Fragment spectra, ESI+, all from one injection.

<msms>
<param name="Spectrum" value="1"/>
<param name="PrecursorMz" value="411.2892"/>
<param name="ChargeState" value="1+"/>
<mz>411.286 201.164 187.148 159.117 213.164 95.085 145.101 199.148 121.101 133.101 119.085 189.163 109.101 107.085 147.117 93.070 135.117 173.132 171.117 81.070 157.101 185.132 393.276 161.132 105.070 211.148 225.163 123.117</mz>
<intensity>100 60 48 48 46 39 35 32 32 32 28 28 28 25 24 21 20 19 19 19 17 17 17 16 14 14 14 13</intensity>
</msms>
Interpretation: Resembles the [M+H-H2O]+ spectrum of 3-Oxolanosta-8,24-diene-21,26-dioic acid (CC(=CCCC(C(=O)O)C1CCC2(C)C3=C(CCC12C)C1(C)CCC(=O)C(C)(C)C1CC3)C(=O)O, m/z 467.3156); the precursor differs by -C3H4O. Ion formula C27H39O3+. Treat the relationship as a lead only. Elutes at 4.8 min.
Annotated peaks: 81.070 C6H9+; 93.070 C7H9+; 95.085 C7H11+; 105.070 C8H9+; 107.085 C8H11+; 109.101 C8H13+; 119.085 C9H11+; 145.101 C11H13+; 157.101 C12H13+; 159.117 C12H15+; 161.132 C12H17+; 171.117 C13H15+; 173.132 C13H17+; 185.132 C14H17+; 187.148 C14H19+; 189.163 C14H21+; 201.164 C15H21+; 213.164 C16H21+; 411.286 C27H39O3+ precursor

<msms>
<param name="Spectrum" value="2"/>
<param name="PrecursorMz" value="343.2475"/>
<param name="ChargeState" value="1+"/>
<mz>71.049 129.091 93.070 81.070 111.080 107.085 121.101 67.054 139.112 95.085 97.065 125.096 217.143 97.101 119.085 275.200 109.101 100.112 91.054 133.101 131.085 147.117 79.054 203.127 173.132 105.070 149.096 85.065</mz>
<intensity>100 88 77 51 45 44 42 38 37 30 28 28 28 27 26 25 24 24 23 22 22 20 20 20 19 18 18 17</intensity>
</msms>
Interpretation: Composition C19H35O5+; not identified further. Elutes at 4.7 min.
Annotated peaks: 67.054 C5H7+; 71.049 C4H7O+; 79.054 C6H7+; 81.070 C6H9+; 85.065 C5H9O+; 91.054 C7H7+; 93.070 C7H9+; 95.085 C7H11+; 97.065 C6H9O+; 97.101 C7H13+; 105.070 C8H9+; 107.085 C8H11+; 109.101 C8H13+; 111.080 C7H11O+; 119.085 C9H11+; 125.096 C8H13O+; 129.091 C7H13O2+; 131.085 C10H11+; 139.112 C9H15O+; 149.096 C10H13O+; 173.132 C13H17+; 203.127 C10H19O4+; 217.143 C11H21O4+; 275.200 C18H27O2+

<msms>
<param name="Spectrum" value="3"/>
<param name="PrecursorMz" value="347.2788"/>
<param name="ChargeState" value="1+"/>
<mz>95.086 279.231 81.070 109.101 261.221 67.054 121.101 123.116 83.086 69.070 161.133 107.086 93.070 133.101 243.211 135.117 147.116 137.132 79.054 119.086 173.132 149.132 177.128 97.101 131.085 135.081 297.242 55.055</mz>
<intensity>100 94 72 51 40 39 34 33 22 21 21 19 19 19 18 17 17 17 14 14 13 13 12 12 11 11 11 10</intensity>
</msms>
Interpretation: Composition C19H39O5+; not identified further. Likely class: Fatty Acyls. Elutes at 5.1 min.
Annotated peaks: 55.055 C4H7+; 67.054 C5H7+; 69.070 C5H9+; 79.054 C6H7+; 81.070 C6H9+; 83.086 C6H11+; 93.070 C7H9+; 95.086 C7H11+; 97.101 C7H13+; 107.086 C8H11+; 109.101 C8H13+; 119.086 C9H11+; 131.085 C10H11+; 135.081 C9H11O+; 137.132 C10H17+; 161.133 C12H17+; 173.132 C13H17+; 177.128 C12H17O+; 243.211 C18H27+; 261.221 C18H29O+; 279.231 C18H31O2+; 297.242 C18H33O3+

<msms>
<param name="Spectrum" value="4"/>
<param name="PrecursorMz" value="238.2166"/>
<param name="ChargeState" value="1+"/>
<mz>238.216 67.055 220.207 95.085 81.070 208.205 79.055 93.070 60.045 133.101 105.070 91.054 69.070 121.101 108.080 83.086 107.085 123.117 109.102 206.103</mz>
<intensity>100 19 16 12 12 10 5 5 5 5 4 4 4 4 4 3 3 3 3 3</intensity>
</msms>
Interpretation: Composition C15H28NO+; not identified further. Elutes at 4.9 min.
Annotated peaks: 60.045 C2H6NO+; 67.055 C5H7+; 69.070 C5H9+; 79.055 C6H7+; 81.070 C6H9+; 83.086 C6H11+; 91.054 C7H7+; 93.070 C7H9+; 95.085 C7H11+; 105.070 C8H9+; 107.085 C8H11+; 108.080 C7H10N+; 109.102 C8H13+; 208.205 C14H26N+; 238.216 C15H28NO+ precursor

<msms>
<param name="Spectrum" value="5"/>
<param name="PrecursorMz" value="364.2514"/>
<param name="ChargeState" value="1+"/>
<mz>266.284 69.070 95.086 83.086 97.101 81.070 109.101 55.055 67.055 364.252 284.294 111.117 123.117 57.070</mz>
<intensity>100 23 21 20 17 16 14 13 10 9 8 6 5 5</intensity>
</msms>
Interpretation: Composition C18H38NO4S+; not identified further. Likely class: Organic sulfuric acids and derivatives. Elutes at 4.9 min.
Annotated peaks: 55.055 C4H7+; 57.070 C4H9+; 67.055 C5H7+; 69.070 C5H9+; 81.070 C6H9+; 83.086 C6H11+; 95.086 C7H11+; 97.101 C7H13+; 109.101 C8H13+; 111.117 C8H15+; 266.284 C18H36N+; 284.294 C18H38NO+; 364.252 C18H38NO4S+ precursor

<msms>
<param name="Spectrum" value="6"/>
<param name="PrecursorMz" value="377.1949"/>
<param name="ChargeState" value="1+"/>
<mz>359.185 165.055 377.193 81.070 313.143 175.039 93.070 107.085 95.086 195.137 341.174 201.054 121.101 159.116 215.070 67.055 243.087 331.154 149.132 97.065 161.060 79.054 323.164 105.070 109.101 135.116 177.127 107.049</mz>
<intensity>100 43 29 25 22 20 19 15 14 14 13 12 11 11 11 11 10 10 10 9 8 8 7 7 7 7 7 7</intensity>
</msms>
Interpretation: Composition C21H29O6+; not identified further. Elutes at 4.6 min.
Annotated peaks: 67.055 C5H7+; 79.054 C6H7+; 81.070 C6H9+; 93.070 C7H9+; 95.086 C7H11+; 97.065 C6H9O+; 105.070 C8H9+; 107.049 C7H7O+; 107.085 C8H11+; 109.101 C8H13+; 159.116 C12H15+; 161.060 C10H9O2+; 165.055 C9H9O3+; 175.039 C10H7O3+; 177.127 C12H17O+; 195.137 C12H19O2+; 201.054 C12H9O3+; 215.070 C13H11O3+; 243.087 C11H15O6+; 313.143 C19H21O4+; 323.164 C21H23O3+; 331.154 C19H23O5+; 341.174 C21H25O4+; 359.185 C21H27O5+; 377.193 C21H29O6+ precursor

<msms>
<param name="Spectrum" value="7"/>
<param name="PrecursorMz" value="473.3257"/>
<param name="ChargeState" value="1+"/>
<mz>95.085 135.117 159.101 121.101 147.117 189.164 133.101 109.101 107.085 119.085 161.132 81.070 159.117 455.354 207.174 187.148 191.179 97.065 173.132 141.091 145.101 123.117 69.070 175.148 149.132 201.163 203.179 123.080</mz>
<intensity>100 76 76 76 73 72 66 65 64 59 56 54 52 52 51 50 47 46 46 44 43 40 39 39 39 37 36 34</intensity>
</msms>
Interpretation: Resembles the [M+H-H2O]+ spectrum of Asiatic Acid (CC1CCC2(C(=O)O)CCC3(C)C(=CCC4C5(C)CC(O)C(O)C(C)(CO)C5CCC43C)C2C1C, m/z 471.3469); the precursor differs by +O -CH2. Ion formula C29H45O5+. Treat the relationship as a lead only. Elutes at 5.2 min.
Annotated peaks: 69.070 C5H9+; 81.070 C6H9+; 95.085 C7H11+; 97.065 C6H9O+; 107.085 C8H11+; 109.101 C8H13+; 119.085 C9H11+; 123.080 C8H11O+; 145.101 C11H13+; 159.117 C12H15+; 161.132 C12H17+; 173.132 C13H17+; 175.148 C13H19+; 187.148 C14H19+; 189.164 C14H21+; 191.179 C14H23+; 201.163 C15H21+; 203.179 C15H23+

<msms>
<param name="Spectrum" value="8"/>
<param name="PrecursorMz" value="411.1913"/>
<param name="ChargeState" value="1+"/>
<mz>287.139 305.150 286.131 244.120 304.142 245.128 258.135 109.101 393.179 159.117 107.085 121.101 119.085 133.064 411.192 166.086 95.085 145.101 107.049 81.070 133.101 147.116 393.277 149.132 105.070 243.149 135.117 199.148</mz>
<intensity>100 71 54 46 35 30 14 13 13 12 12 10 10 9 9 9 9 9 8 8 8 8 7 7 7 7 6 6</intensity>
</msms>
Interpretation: Best ion formula, uncertain: C23H27N2O5+. Elutes at 4.3 min.
Annotated peaks: 81.070 C6H9+; 95.085 C7H11+; 105.070 C8H9+; 107.049 C7H7O+; 107.085 C8H11+; 109.101 C8H13+; 119.085 C9H11+; 133.064 C9H9O+; 145.101 C11H13+; 159.117 C12H15+; 166.086 C9H12NO2+; 199.148 C15H19+; 243.149 C15H19N2O+; 244.120 C14H16N2O2+•; 245.128 C14H17N2O2+; 258.135 C15H18N2O2+•; 286.131 C16H18N2O3+•; 287.139 C16H19N2O3+; 304.142 C16H20N2O4+•; 305.150 C16H21N2O4+; 411.192 C23H27N2O5+ precursor

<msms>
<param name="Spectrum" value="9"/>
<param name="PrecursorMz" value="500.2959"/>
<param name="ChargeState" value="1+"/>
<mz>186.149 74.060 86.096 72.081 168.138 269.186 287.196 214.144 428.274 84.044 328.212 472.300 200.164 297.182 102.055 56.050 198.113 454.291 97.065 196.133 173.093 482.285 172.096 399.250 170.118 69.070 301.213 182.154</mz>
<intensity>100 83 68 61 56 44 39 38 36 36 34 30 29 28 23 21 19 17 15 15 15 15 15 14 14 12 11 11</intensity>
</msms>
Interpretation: C24H42N3O8+; most likely C24H41N3O8 as [M+H]+. No structure assigned. Likely class: Peptidomimetics. Elutes at 4.9 min.
Annotated peaks: 56.050 C3H6N+; 69.070 C5H9+; 72.081 C4H10N+; 74.060 C3H8NO+; 84.044 C4H6NO+; 86.096 C5H12N+; 97.065 C6H9O+; 102.055 C4H8NO2+; 168.138 C10H18NO+; 170.118 C9H16NO2+; 172.096 C8H14NO3+; 173.093 C7H13N2O3+; 182.154 C11H20NO+; 186.149 C10H20NO2+; 196.133 C11H18NO2+; 198.113 C10H16NO3+; 200.164 C11H22NO2+; 214.144 C11H20NO3+; 269.186 C14H25N2O3+; 287.196 C14H27N2O4+; 297.182 C15H25N2O4+; 301.213 C15H29N2O4+; 328.212 C17H30NO5+; 399.250 C20H35N2O6+; 428.274 C21H38N3O6+; 454.291 C23H40N3O6+; 472.300 C23H42N3O7+; 482.285 C24H40N3O7+
Candidates for C24H41N3O8 [M+H]+, with the chance of each: CC(C)CC1OC(=O)C(C(C)C)NC(=O)C(CC(C)C)OC(=O)C(C(C)O)NC(=O)C(C)NC1=O (in silico), p=0.14; CC(C)CC1OC(=O)C(CC(C)C)OC(=O)C(C(C)C)NC(=O)C(C(C)O)NC(=O)C(C)NC1=O (in silico), p=0.04; other, p=0.82

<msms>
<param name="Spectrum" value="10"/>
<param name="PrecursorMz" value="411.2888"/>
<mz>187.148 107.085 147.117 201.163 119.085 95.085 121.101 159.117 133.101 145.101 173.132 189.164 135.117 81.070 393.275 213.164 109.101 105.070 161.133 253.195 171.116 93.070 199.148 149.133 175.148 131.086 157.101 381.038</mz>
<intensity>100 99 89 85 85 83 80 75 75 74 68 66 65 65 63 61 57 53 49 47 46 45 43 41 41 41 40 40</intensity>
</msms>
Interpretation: No confident match or formula. Elutes at 5.2 min.

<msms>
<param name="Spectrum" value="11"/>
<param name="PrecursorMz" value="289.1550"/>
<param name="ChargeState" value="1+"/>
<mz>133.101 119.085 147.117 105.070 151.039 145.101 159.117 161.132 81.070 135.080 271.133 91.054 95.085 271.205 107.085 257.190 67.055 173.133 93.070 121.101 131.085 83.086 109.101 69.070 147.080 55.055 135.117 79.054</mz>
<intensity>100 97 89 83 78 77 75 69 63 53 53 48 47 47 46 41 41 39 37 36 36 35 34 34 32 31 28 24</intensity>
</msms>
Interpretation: Formula only (level 4): C16H26O2, [M+K]+. Elutes at 4.5 min.
Annotated peaks: 55.055 C4H7+; 67.055 C5H7+; 69.070 C5H9+; 79.054 C6H7+; 81.070 C6H9+; 83.086 C6H11+; 91.054 C7H7+; 93.070 C7H9+; 95.085 C7H11+; 105.070 C8H9+; 107.085 C8H11+; 109.101 C8H13+; 119.085 C9H11+; 131.085 C10H11+; 135.080 C9H11O+; 145.101 C11H13+; 147.080 C10H11O+; 159.117 C12H15+; 161.132 C12H17+; 173.133 C13H17+

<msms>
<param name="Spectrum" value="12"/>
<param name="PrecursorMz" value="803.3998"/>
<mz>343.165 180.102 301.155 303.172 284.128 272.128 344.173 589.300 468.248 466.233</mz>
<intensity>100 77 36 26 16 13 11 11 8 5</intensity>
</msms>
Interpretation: Unassigned. Elutes at 4.6 min.

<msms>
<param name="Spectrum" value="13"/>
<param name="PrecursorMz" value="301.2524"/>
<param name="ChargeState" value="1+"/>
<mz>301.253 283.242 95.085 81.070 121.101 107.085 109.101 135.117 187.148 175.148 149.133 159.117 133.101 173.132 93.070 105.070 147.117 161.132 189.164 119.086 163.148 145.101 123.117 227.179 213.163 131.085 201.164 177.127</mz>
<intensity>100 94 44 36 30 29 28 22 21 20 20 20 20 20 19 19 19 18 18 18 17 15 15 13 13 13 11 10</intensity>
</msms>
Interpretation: Level 3: related to the [M+H-H2O]+ ion of 7alpha-Hydroxycholesterol, CC(C)CCCC(C)C1CCC2C3C(O)C=C4CC(O)CCC4(C)C3CCC12C, with -C6H12 (-84.0939 Da). That gives C21H33O+. The scaffold is a hypothesis. Elutes at 4.9 min.
Annotated peaks: 81.070 C6H9+; 93.070 C7H9+; 95.085 C7H11+; 105.070 C8H9+; 107.085 C8H11+; 109.101 C8H13+; 119.086 C9H11+; 131.085 C10H11+; 145.101 C11H13+; 159.117 C12H15+; 161.132 C12H17+; 163.148 C12H19+; 173.132 C13H17+; 175.148 C13H19+; 177.127 C12H17O+; 187.148 C14H19+; 201.164 C15H21+; 213.163 C16H21+; 227.179 C17H23+; 283.242 C21H31+; 301.253 C21H33O+ precursor

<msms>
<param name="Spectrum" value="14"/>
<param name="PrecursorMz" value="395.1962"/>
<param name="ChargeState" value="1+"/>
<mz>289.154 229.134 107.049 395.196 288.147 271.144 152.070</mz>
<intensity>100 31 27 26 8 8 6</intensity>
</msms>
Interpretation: C23H27N2O4+; most likely C23H26N2O4 as [M+H]+. No structure assigned. Elutes at 5.1 min.
Annotated peaks: 107.049 C7H7O+; 152.070 C8H10NO2+; 229.134 C14H17N2O+; 271.144 C16H19N2O2+; 289.154 C16H21N2O3+; 395.196 C23H27N2O4+ precursor

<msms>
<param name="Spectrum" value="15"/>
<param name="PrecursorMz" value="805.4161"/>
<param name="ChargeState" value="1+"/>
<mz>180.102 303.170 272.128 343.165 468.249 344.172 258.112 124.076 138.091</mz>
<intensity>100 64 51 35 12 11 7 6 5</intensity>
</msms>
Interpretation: Not annotated. Elutes at 4.3 min.

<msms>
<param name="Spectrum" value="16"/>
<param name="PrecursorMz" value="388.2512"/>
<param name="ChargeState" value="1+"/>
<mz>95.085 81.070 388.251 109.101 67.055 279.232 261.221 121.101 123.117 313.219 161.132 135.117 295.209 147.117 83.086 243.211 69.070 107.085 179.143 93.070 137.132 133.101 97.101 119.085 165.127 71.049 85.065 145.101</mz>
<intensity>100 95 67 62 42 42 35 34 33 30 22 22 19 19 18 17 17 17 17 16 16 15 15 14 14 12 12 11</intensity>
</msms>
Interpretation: Best ion formula, uncertain: C20H38NO4S+. Elutes at 4.5 min.
Annotated peaks: 67.055 C5H7+; 69.070 C5H9+; 71.049 C4H7O+; 81.070 C6H9+; 83.086 C6H11+; 85.065 C5H9O+; 93.070 C7H9+; 95.085 C7H11+; 97.101 C7H13+; 107.085 C8H11+; 109.101 C8H13+; 119.085 C9H11+; 137.132 C10H17+; 145.101 C11H13+; 161.132 C12H17+; 165.127 C11H17O+; 179.143 C12H19O+; 243.211 C18H27+; 261.221 C18H29O+; 279.232 C18H31O2+; 295.209 C18H31OS+; 313.219 C18H33O2S+; 388.251 C20H38NO4S+ precursor

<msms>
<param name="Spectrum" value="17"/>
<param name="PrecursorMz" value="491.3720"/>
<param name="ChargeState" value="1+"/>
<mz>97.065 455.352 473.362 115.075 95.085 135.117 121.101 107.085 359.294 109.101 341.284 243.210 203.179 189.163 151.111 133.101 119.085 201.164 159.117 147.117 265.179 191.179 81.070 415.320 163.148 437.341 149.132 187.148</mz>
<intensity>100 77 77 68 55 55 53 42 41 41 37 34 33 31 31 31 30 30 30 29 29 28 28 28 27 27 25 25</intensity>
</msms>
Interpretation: Composition C30H51O5+; not identified further. Likely class: Prenol lipids. Elutes at 4.3 min.
Annotated peaks: 81.070 C6H9+; 95.085 C7H11+; 97.065 C6H9O+; 107.085 C8H11+; 109.101 C8H13+; 115.075 C6H11O2+; 119.085 C9H11+; 151.111 C10H15O+; 159.117 C12H15+; 163.148 C12H19+; 187.148 C14H19+; 189.163 C14H21+; 191.179 C14H23+; 201.164 C15H21+; 203.179 C15H23+; 243.210 C18H27+; 265.179 C16H25O3+; 341.284 C24H37O+; 359.294 C24H39O2+; 415.320 C27H43O3+; 437.341 C30H45O2+; 455.352 C30H47O3+; 473.362 C30H49O4+

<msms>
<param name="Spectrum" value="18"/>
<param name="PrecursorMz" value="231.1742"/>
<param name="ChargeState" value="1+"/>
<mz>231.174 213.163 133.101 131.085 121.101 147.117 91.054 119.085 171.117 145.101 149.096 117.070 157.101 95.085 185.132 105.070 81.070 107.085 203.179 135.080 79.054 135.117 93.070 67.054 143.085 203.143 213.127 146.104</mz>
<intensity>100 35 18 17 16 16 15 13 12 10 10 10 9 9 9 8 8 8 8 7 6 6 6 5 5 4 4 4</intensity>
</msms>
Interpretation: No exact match. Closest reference: FA 18:3 ([M+H-H2O]+ 261.2213), shifted by -30.0470 (-C2H6). Ion formula C16H23O+. Treat the relationship as a lead only. Elutes at 5.2 min.
Annotated peaks: 67.054 C5H7+; 79.054 C6H7+; 81.070 C6H9+; 91.054 C7H7+; 93.070 C7H9+; 95.085 C7H11+; 105.070 C8H9+; 107.085 C8H11+; 117.070 C9H9+; 119.085 C9H11+; 131.085 C10H11+; 135.080 C9H11O+; 143.085 C11H11+; 145.101 C11H13+; 149.096 C10H13O+; 157.101 C12H13+; 171.117 C13H15+; 185.132 C14H17+; 203.179 C15H23+; 213.163 C16H21+; 231.174 C16H23O+ precursor

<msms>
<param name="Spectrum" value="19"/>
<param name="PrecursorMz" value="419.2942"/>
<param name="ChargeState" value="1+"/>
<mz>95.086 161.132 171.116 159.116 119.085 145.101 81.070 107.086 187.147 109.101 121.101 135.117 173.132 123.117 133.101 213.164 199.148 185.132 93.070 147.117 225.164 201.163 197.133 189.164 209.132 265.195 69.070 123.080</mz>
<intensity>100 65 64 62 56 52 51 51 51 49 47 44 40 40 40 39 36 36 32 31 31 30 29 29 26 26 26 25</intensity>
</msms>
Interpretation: Not annotated. Elutes at 5.0 min.

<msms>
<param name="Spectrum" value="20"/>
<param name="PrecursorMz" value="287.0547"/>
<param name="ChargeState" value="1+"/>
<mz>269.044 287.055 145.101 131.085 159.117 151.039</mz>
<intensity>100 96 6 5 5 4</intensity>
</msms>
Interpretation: Best ion formula, uncertain: C15H11O6+. Elutes at 4.3 min.
Annotated peaks: 151.039 C8H7O3+; 269.044 C15H9O5+; 287.055 C15H11O6+ precursor

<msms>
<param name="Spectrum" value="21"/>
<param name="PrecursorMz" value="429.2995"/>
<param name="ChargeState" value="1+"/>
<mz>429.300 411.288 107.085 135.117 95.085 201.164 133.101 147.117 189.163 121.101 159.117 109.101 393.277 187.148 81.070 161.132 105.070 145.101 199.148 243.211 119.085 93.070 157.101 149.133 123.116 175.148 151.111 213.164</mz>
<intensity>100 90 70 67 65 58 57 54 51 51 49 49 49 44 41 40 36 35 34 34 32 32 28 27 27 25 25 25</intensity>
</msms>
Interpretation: Level 3: related to the [M+H-H2O]+ ion of Asiatic Acid, CC1CCC2(C(=O)O)CCC3(C)C(=CCC4C5(C)CC(O)C(O)C(C)(CO)C5CCC43C)C2C1C, with -C3H6 (-42.0470 Da). Ion formula C27H41O4+. The scaffold is a hypothesis. Elutes at 5.2 min.
Annotated peaks: 81.070 C6H9+; 93.070 C7H9+; 95.085 C7H11+; 105.070 C8H9+; 107.085 C8H11+; 109.101 C8H13+; 119.085 C9H11+; 145.101 C11H13+; 157.101 C12H13+; 159.117 C12H15+; 161.132 C12H17+; 175.148 C13H19+; 187.148 C14H19+; 189.163 C14H21+; 199.148 C15H19+; 201.164 C15H21+; 213.164 C16H21+; 411.288 C27H39O3+; 429.300 C27H41O4+ precursor

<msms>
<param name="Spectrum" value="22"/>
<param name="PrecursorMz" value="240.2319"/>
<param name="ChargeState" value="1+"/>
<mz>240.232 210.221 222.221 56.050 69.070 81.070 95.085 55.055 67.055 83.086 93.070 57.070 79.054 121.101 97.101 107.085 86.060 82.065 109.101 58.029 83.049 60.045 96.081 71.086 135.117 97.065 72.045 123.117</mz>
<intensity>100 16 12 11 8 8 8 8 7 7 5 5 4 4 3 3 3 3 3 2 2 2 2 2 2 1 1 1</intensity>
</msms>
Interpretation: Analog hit: SPB 18:1;O2 | [M+H-H2O]+ | delta -42.0470 | -C3H6. Ion formula C15H30NO+. The scaffold is a hypothesis. Elutes at 5.0 min.
Annotated peaks: 55.055 C4H7+; 56.050 C3H6N+; 57.070 C4H9+; 58.029 C2H4NO+; 60.045 C2H6NO+; 67.055 C5H7+; 69.070 C5H9+; 71.086 C5H11+; 72.045 C3H6NO+; 79.054 C6H7+; 81.070 C6H9+; 82.065 C5H8N+; 83.049 C5H7O+; 83.086 C6H11+; 86.060 C4H8NO+; 93.070 C7H9+; 95.085 C7H11+; 96.081 C6H10N+; 97.101 C7H13+; 107.085 C8H11+; 109.101 C8H13+; 210.221 C14H28N+; 222.221 C15H28N+; 240.232 C15H30NO+ precursor

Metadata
Source given for the study: environmental samples
Instrument: Q Exactive
Preparation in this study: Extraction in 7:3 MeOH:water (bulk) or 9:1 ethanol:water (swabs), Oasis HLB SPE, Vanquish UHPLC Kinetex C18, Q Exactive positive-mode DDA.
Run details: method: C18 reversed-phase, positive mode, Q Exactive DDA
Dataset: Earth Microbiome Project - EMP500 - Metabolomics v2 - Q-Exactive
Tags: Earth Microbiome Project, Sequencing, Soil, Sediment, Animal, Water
